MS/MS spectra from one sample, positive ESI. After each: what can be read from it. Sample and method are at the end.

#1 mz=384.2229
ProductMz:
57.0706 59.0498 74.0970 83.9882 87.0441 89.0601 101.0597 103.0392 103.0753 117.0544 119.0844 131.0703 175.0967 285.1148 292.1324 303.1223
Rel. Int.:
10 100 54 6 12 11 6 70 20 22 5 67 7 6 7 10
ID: Composition C16H34NO9+; not identified further. Class: Carboxylic acids and derivatives. (p = 0.98). Eluted at 4.6 min.
Peak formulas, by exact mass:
- 57.0706 C4H9+
- 59.0498 C3H7O+
- 87.0441 C4H7O2+
- 89.0601 C4H9O2+
- 101.0597 C5H9O2+
- 103.0392 C4H7O3+
- 103.0753 C5H11O2+
- 117.0544 C5H9O3+
- 131.0703 C6H11O3+
- 175.0967 C8H15O4+

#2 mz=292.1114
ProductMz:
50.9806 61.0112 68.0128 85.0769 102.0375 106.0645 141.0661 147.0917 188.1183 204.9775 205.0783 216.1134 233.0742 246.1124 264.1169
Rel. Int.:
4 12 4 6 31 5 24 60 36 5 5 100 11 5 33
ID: Ion C14H18N3O2S+, likely [M+H]+ of C14H17N3O2S; structure open. (p = 0.73). Eluted at 4.6 min.
Peak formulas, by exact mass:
- 61.0112 C2H5S+
- 68.0128 C3H2NO+
- 85.0769 C4H9N2+
- 102.0375 C4H8NS+
- 106.0645 C7H8N+
- 141.0661 C6H9N2O2+
- 147.0917 C9H11N2+
- 188.1183 C11H14N3+
- 216.1134 C12H14N3O+
- 233.0742 C12H13N2OS+
- 264.1169 C13H18N3OS+

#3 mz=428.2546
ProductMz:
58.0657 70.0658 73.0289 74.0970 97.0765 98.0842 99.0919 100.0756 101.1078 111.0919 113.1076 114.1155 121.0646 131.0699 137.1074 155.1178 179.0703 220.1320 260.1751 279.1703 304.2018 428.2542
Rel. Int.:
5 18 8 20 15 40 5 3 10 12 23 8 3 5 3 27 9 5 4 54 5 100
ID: Level 2: Ranolazine | C24H33N3O4 | [M+H]+ | COc1ccccc1OCC(O)CN1CCN(CC(=O)Nc2c(C)cccc2C)CC1 Stereochemistry is not determined. Eluted at 4.6 min.
Peak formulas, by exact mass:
- 58.0657 C3H8N+
- 70.0658 C4H8N+
- 97.0765 C5H9N2+
- 99.0919 C5H11N2+
- 100.0756 C5H10NO+
- 101.1078 C5H13N2+
- 111.0919 C6H11N2+
- 113.1076 C6H13N2+
- 121.0646 C8H9O+
- 137.1074 C8H13N2+
- 155.1178 C8H15N2O+
- 179.0703 C10H11O3+
- 260.1751 C15H22N3O+ (piece *CN1CCN(CC(=O)Nc2c(C)cccc2C)CC1)
- 279.1703 C15H23N2O3+ (piece *CN1CCN(CC(O)COc2ccccc2OC)CC1)
- 304.2018 C17H26N3O2+ (piece *CC(O)CN1CCN(CC(=O)Nc2c(C)cccc2C)CC1)
- 428.2542 C24H34N3O4+ precursor

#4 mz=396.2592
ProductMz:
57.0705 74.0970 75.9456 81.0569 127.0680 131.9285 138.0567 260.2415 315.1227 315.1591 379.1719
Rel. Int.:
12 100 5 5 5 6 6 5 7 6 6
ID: Composition C18H38NO8+; not identified further. Another ion of the same compound would help confirm this. (p = 0.90). Eluted at 4.7 min.
Peak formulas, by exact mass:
- 57.0705 C4H9+
- 74.0970 C4H12N+

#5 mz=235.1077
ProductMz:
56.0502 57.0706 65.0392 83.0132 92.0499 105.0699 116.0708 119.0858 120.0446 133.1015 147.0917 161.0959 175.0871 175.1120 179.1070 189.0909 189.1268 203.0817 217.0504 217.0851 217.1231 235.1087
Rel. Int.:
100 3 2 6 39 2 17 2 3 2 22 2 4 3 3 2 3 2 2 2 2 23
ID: Composition C12H15N2O3+; not identified further. (p = 0.99). Eluted at 4.7 min.
Peak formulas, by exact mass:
- 56.0502 C3H6N+
- 83.0132 C4H3O2+
- 92.0499 C6H6N+
- 116.0708 C5H10NO2+
- 147.0917 C9H11N2+
- 235.1087 C12H15N2O3+ precursor

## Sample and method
Source given for the study: environmental samples
Acquired on: Q Exactive HF
Preparation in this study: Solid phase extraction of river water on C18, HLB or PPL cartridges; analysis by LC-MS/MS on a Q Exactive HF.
Material: river water dissolved organic matter
Extract: HLB solid phase extraction
Study: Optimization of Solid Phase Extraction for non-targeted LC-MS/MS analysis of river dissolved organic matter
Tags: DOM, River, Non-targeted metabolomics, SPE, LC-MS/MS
